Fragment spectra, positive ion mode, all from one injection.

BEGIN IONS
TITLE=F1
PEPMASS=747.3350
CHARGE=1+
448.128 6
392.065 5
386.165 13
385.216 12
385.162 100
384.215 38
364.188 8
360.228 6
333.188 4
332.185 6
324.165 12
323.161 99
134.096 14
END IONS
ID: No annotation. tR 312 s.

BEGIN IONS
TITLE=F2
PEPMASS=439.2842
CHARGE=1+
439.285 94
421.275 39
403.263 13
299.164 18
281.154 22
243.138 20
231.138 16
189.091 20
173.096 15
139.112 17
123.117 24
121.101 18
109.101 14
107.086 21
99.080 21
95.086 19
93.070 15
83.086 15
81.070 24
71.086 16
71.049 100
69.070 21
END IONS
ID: Best ion formula, uncertain: C28H39O4+. tR 308 s.
Peak formulas, by exact mass: 69.070: C5H9+ | 71.049: C4H7O+ | 71.086: C5H11+ | 81.070: C6H9+ | 83.086: C6H11+ | 93.070: C7H9+ | 95.086: C7H11+ | 99.080: C6H11O+ | 107.086: C8H11+ | 109.101: C8H13+ | 123.117: C9H15+ | 139.112: C9H15O+ | 173.096: C12H13O+ | 189.091: C12H13O2+ | 231.138: C15H19O2+ | 243.138: C16H19O2+ | 281.154: C19H21O2+ | 299.164: C19H23O3+ | 403.263: C28H35O2+ (loss of 2 H2O) | 421.275: C28H37O3+ (loss of H2O) | 439.285: C28H39O4+ precursor

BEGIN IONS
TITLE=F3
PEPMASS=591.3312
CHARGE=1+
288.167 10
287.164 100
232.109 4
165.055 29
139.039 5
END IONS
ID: No annotation. tR 320 s.

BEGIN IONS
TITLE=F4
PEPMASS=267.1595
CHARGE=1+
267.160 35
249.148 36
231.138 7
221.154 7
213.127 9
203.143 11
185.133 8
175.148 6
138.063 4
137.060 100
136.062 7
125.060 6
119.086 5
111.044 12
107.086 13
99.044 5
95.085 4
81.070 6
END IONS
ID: Ion formula C15H23O4+; adduct and structure open. tR 319 s.
Peak formulas, by exact mass: 81.070: C6H9+ | 95.085: C7H11+ | 99.044: C5H7O2+ | 107.086: C8H11+ | 111.044: C6H7O2+ | 119.086: C9H11+ | 125.060: C7H9O2+ | 137.060: C8H9O2+ | 175.148: C13H19+ (loss of C2H4O4) | 185.133: C14H17+ (loss of CH6O4) | 203.143: C14H19O+ (loss of CH2O2 + H2O) | 213.127: C15H17O+ (loss of 3 H2O) | 221.154: C14H21O2+ (loss of CH2O2) | 231.138: C15H19O2+ (loss of 2 H2O) | 249.148: C15H21O3+ (loss of H2O) | 267.160: C15H23O4+ precursor

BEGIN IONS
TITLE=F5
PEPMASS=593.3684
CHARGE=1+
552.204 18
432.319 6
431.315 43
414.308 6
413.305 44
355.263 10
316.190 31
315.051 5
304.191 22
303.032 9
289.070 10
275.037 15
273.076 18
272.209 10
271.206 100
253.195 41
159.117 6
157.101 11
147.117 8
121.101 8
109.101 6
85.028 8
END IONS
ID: Ion C33H53O9+, likely [M+H]+ of C33H52O9; structure open. Class: Steroids and steroid derivatives. tR 312 s.
Peak formulas, by exact mass: 85.028: C4H5O2+ | 109.101: C8H13+ | 147.117: C11H15+ | 157.101: C12H13+ | 159.117: C12H15+ | 253.195: C19H25+ | 271.206: C19H27O+ | 273.076: C15H13O5+ | 289.070: C15H13O6+ | 355.263: C24H35O2+ | 413.305: C27H41O3+ | 431.315: C27H43O4+

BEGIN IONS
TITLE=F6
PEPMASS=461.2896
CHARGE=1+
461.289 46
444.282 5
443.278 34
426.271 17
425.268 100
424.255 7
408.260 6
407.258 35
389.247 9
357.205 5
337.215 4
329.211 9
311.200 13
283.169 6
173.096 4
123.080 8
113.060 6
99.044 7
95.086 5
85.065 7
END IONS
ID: Ion formula C27H41O6+; adduct and structure open. Class: Steroids and steroid derivatives. tR 307 s.
Peak formulas, by exact mass: 85.065: C5H9O+ | 95.086: C7H11+ | 99.044: C5H7O2+ | 113.060: C6H9O2+ | 123.080: C8H11O+ | 173.096: C12H13O+ | 283.169: C19H23O2+ | 311.200: C21H27O2+ | 329.211: C21H29O3+ | 357.205: C22H29O4+ | 389.247: C27H33O2+ (loss of H8O4) | 407.258: C27H35O3+ (loss of 3 H2O) | 425.268: C27H37O4+ (loss of 2 H2O) | 443.278: C27H39O5+ (loss of H2O) | 461.289: C27H41O6+ precursor

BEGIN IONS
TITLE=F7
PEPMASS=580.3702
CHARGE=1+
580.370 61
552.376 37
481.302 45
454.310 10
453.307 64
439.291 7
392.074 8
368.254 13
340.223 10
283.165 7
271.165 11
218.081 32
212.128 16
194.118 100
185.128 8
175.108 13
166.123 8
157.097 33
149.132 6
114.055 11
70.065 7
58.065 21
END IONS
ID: [M+H]+, C29H49N5O7, N1C(=O)C(C(C)CC)NC(=O)C2CCCN2C(=O)C(CC(C)C)OC(=O)CCNC(=O)C(C)N(C)C(=O)C1C(C)C, 3-L-Valinedestruxin B [level 2] Isomers are not excluded. Class: Peptidomimetics. tR 311 s.
Peak formulas, by exact mass: 58.065: C3H8N+ | 70.065: C4H8N+ | 114.055: C5H8NO2+ | 157.097: C7H13N2O2+ | 175.108: C7H15N2O3+ | 185.128: C9H17N2O2+ | 194.118: C11H16NO2+ | 212.128: C11H18NO3+ | 271.165: C13H23N2O4+ | 283.165: C14H23N2O4+ | 340.223: C17H30N3O4+ | 368.254: C19H34N3O4+ | 453.307: C23H41N4O5+ | 481.302: C24H41N4O6+ (loss of C5H9NO) | 552.376: C28H50N5O6+ (loss of CO) | 580.370: C29H50N5O7+ precursor

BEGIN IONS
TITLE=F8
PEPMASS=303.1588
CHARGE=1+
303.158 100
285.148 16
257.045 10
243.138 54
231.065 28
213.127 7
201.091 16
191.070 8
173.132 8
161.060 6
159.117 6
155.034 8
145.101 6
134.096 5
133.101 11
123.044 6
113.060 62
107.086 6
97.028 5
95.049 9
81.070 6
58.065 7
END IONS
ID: Ion formula C18H23O4+; adduct and structure open. tR 307 s.
Peak formulas, by exact mass: 81.070: C6H9+ | 95.049: C6H7O+ | 97.028: C5H5O2+ | 107.086: C8H11+ | 113.060: C6H9O2+ | 123.044: C7H7O2+ | 133.101: C10H13+ | 145.101: C11H13+ | 155.034: C7H7O4+ | 159.117: C12H15+ | 161.060: C10H9O2+ | 173.132: C13H17+ | 191.070: C11H11O3+ | 201.091: C13H13O2+ | 213.127: C15H17O+ (loss of C3H6O3) | 231.065: C13H11O4+ (loss of C5H12) | 243.138: C16H19O2+ (loss of C2H4O2) | 285.148: C18H21O3+ (loss of H2O) | 303.158: C18H23O4+ precursor

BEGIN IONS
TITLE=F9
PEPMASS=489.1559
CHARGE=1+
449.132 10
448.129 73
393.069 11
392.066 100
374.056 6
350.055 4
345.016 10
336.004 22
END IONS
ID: Unknown. tR 316 s.

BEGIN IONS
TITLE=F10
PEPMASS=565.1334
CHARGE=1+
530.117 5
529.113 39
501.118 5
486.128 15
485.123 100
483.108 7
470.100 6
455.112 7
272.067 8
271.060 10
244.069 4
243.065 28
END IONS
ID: Ion C29H25O12+, likely [M+H]+ of C29H24O12; structure open. tR 306 s.
Peak formulas, by exact mass: 243.065: C14H11O4+ | 271.060: C15H11O5+ | 455.112: C27H19O7+ | 483.108: C28H19O8+ (loss of CH6O4) | 485.123: C28H21O8+ (loss of CH4O4) | 501.118: C28H21O9+ (loss of CH2O2 + H2O) | 529.113: C29H21O10+ (loss of 2 H2O)
Possible structures for C29H24O12 [M+H]+ (probability): COc1cc(O)c(C(=O)O)c(-c2c(C)cc(O)c(O)c2-c2c(O)c(O)cc(C)c2-c2cc(O)cc(O)c2C(=O)O)c1 (in silico) 13% | other 87%

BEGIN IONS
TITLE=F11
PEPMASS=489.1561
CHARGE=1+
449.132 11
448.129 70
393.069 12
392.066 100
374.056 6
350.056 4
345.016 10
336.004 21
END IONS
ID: Unassigned. tR 305 s.

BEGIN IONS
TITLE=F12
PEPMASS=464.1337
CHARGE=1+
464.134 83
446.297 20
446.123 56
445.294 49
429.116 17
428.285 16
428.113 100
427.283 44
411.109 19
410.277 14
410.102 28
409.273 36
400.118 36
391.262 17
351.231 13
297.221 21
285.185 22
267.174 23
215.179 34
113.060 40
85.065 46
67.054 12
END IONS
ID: Ion C25H22NO8+, likely [M+H]+ of C25H21NO8; structure open. tR 306 s.
Peak formulas, by exact mass: 67.054: C5H7+ | 85.065: C5H9O+ | 113.060: C6H9O2+ | 400.118: C24H18NO5+ (loss of CH2O2 + H2O) | 410.102: C25H16NO5+ (loss of 3 H2O) | 411.109: C25H17NO5+• | 428.113: C25H18NO6+ (loss of 2 H2O) | 446.123: C25H20NO7+ (loss of H2O) | 464.134: C25H22NO8+ precursor
Possible structures for C25H21NO8 [M+H]+ (probability): Cc1cc2cc3c(c(O)c2c(=O)[nH]1)-c1c(c(O)c2oc4c(c(=O)c2c1O)C(O)CCC4O)CC3 (in silico) 5% | COc1c2c(c(O)c3c(=O)c4c(oc13)C(O)CCC4O)-c1c(cc3cc[nH]c(=O)c3c1O)CC2 (in silico) 5% | other 90%

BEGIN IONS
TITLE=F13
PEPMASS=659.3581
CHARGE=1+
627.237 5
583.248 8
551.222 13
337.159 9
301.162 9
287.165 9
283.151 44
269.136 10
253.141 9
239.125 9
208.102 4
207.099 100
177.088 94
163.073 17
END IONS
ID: Unassigned. tR 318 s.

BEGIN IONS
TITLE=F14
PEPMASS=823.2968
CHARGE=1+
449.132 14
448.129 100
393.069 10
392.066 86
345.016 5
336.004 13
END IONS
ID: Unassigned. tR 304 s.

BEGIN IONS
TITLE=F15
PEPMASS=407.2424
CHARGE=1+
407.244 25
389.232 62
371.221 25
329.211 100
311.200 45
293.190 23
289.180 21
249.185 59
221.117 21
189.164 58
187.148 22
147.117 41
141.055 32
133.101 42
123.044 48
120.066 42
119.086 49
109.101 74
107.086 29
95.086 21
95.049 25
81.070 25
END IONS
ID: Ion formula C23H35O6+; adduct and structure open. tR 306 s.
Peak formulas, by exact mass: 81.070: C6H9+ | 95.049: C6H7O+ | 95.086: C7H11+ | 107.086: C8H11+ | 109.101: C8H13+ | 119.086: C9H11+ | 123.044: C7H7O2+ | 133.101: C10H13+ | 141.055: C7H9O3+ | 147.117: C11H15+ | 187.148: C14H19+ | 189.164: C14H21+ | 221.117: C13H17O3+ | 249.185: C16H25O2+ | 289.180: C18H25O3+ | 293.190: C21H25O+ | 311.200: C21H27O2+ (loss of C2H8O4) | 329.211: C21H29O3+ (loss of C2H6O3) | 371.221: C23H31O4+ (loss of 2 H2O) | 389.232: C23H33O5+ (loss of H2O) | 407.244: C23H35O6+ precursor

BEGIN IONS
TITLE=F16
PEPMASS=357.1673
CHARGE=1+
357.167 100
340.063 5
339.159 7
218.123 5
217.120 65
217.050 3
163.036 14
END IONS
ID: Ion C19H26NaO5+, likely [M+Na]+ of C19H26O5; structure open. tR 310 s.
Peak formulas, by exact mass: 163.036: C7H8NaO3+ | 217.050: C12H9O4+ | 217.120: C12H18NaO2+ | 357.167: C19H26NaO5+ precursor

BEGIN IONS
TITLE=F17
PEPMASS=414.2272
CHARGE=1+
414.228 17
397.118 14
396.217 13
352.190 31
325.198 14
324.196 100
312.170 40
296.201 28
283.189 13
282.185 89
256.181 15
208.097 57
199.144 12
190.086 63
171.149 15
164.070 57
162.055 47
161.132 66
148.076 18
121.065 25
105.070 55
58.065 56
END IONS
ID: Ion formula C24H32NO5+; adduct and structure open. tR 312 s.
Peak formulas, by exact mass: 58.065: C3H8N+ | 105.070: C8H9+ | 121.065: C8H9O+ | 148.076: C9H10NO+ | 161.132: C12H17+ | 162.055: C9H8NO2+ | 164.070: C9H10NO2+ | 190.086: C11H12NO2+ | 208.097: C11H14NO3+ | 282.185: C19H24NO+ | 296.201: C20H26NO+ | 324.196: C21H26NO2+ (loss of C3H6O3) | 352.190: C22H26NO3+ (loss of C2H6O2) | 396.217: C24H30NO4+ (loss of H2O) | 414.228: C24H32NO5+ precursor

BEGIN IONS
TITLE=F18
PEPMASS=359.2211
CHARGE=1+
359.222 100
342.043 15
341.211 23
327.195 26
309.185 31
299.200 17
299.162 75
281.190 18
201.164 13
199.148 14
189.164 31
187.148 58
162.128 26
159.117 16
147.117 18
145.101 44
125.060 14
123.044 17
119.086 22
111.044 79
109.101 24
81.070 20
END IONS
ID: Ion formula C22H31O4+; adduct and structure open. Class: Prenol lipids. tR 303 s.
Peak formulas, by exact mass: 81.070: C6H9+ | 109.101: C8H13+ | 111.044: C6H7O2+ | 119.086: C9H11+ | 123.044: C7H7O2+ | 125.060: C7H9O2+ | 145.101: C11H13+ | 147.117: C11H15+ | 159.117: C12H15+ | 187.148: C14H19+ | 189.164: C14H21+ | 199.148: C15H19+ | 201.164: C15H21+ | 281.190: C20H25O+ (loss of C2H6O3) | 299.200: C20H27O2+ (loss of C2H4O2) | 309.185: C21H25O2+ (loss of CH6O2) | 327.195: C21H27O3+ (loss of CH4O) | 341.211: C22H29O3+ (loss of H2O) | 359.222: C22H31O4+ precursor

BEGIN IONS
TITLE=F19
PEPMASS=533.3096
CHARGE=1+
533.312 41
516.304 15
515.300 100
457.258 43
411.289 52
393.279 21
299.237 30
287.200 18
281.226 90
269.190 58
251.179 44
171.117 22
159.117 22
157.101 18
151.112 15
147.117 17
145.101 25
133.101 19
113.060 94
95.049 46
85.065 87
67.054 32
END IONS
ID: Ion formula C30H45O8+; adduct and structure open. tR 315 s.
Peak formulas, by exact mass: 67.054: C5H7+ | 85.065: C5H9O+ | 95.049: C6H7O+ | 113.060: C6H9O2+ | 133.101: C10H13+ | 145.101: C11H13+ | 147.117: C11H15+ | 151.112: C10H15O+ | 157.101: C12H13+ | 159.117: C12H15+ | 171.117: C13H15+ | 251.179: C19H23+ | 269.190: C19H25O+ | 281.226: C21H29+ | 287.200: C19H27O2+ | 299.237: C21H31O+ | 393.279: C27H37O2+ | 411.289: C27H39O3+ | 457.258: C27H37O6+ (loss of C3H8O2) | 515.300: C30H43O7+ (loss of H2O) | 533.312: C30H45O8+ precursor

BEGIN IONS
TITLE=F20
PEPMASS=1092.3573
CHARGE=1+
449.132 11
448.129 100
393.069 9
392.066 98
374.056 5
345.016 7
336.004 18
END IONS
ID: Not annotated. tR 313 s.

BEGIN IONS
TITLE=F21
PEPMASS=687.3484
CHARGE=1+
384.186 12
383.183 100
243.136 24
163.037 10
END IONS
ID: Not annotated. tR 319 s.

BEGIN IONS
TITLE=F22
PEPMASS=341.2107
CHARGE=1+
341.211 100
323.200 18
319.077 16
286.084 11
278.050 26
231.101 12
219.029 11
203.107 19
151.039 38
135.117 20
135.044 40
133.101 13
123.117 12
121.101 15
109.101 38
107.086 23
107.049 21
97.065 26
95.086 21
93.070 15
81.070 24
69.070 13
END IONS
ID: Ion formula C22H29O3+; adduct and structure open. tR 314 s.
Peak formulas, by exact mass: 69.070: C5H9+ | 81.070: C6H9+ | 93.070: C7H9+ | 95.086: C7H11+ | 97.065: C6H9O+ | 107.049: C7H7O+ | 107.086: C8H11+ | 109.101: C8H13+ | 123.117: C9H15+ | 133.101: C10H13+ | 135.044: C8H7O2+ | 135.117: C10H15+ | 151.039: C8H7O3+ | 203.107: C13H15O2+ | 231.101: C14H15O3+ | 323.200: C22H27O2+ (loss of H2O) | 341.211: C22H29O3+ precursor

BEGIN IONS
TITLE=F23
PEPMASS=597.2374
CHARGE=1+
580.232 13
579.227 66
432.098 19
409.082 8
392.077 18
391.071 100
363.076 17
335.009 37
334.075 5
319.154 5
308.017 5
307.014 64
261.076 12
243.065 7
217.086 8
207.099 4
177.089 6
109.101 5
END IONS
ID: Not annotated. tR 314 s.

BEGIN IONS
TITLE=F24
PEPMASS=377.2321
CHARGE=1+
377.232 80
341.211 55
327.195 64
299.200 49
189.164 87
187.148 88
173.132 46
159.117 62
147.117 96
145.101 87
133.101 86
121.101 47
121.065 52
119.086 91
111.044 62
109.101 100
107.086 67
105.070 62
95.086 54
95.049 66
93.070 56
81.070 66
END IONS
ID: Ion formula C22H33O5+; adduct and structure open. tR 313 s.
Peak formulas, by exact mass: 81.070: C6H9+ | 93.070: C7H9+ | 95.049: C6H7O+ | 95.086: C7H11+ | 105.070: C8H9+ | 107.086: C8H11+ | 109.101: C8H13+ | 111.044: C6H7O2+ | 119.086: C9H11+ | 121.065: C8H9O+ | 133.101: C10H13+ | 145.101: C11H13+ | 147.117: C11H15+ | 159.117: C12H15+ | 173.132: C13H17+ | 187.148: C14H19+ | 189.164: C14H21+ | 299.200: C20H27O2+ (loss of C2H6O3) | 327.195: C21H27O3+ (loss of CH6O2) | 341.211: C22H29O3+ (loss of 2 H2O) | 377.232: C22H33O5+ precursor

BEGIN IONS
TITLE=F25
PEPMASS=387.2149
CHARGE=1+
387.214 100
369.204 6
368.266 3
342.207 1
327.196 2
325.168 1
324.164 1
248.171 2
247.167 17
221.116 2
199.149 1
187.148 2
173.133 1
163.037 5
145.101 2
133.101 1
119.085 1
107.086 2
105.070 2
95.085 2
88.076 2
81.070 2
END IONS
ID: Ion C21H32NaO5+, likely [M+Na]+ of C21H32O5; structure open. tR 316 s.
Peak formulas, by exact mass: 81.070: C6H9+ | 95.085: C7H11+ | 105.070: C8H9+ | 107.086: C8H11+ | 119.085: C9H11+ | 133.101: C10H13+ | 145.101: C11H13+ | 163.037: C7H8NaO3+ | 173.133: C13H17+ | 187.148: C14H19+ | 199.149: C15H19+ | 247.167: C14H24NaO2+ | 327.196: C21H27O3+ (loss of H5NaO2) | 369.204: C21H30NaO4+ (loss of H2O) | 387.214: C21H32NaO5+ precursor

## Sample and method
Source: Alternaria
Mass spectrometer: Q Exactive
Study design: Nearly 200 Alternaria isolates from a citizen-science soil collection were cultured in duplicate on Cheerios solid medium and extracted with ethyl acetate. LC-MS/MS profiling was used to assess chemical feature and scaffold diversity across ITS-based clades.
Time: 3 weeks
Material: fungal culture extract
Method: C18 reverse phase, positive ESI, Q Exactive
Extract: ethyl acetate
Dataset: Chemical and Genetic Fungal Diversity
Keywords: LCMS, ALTERNARIA
Repository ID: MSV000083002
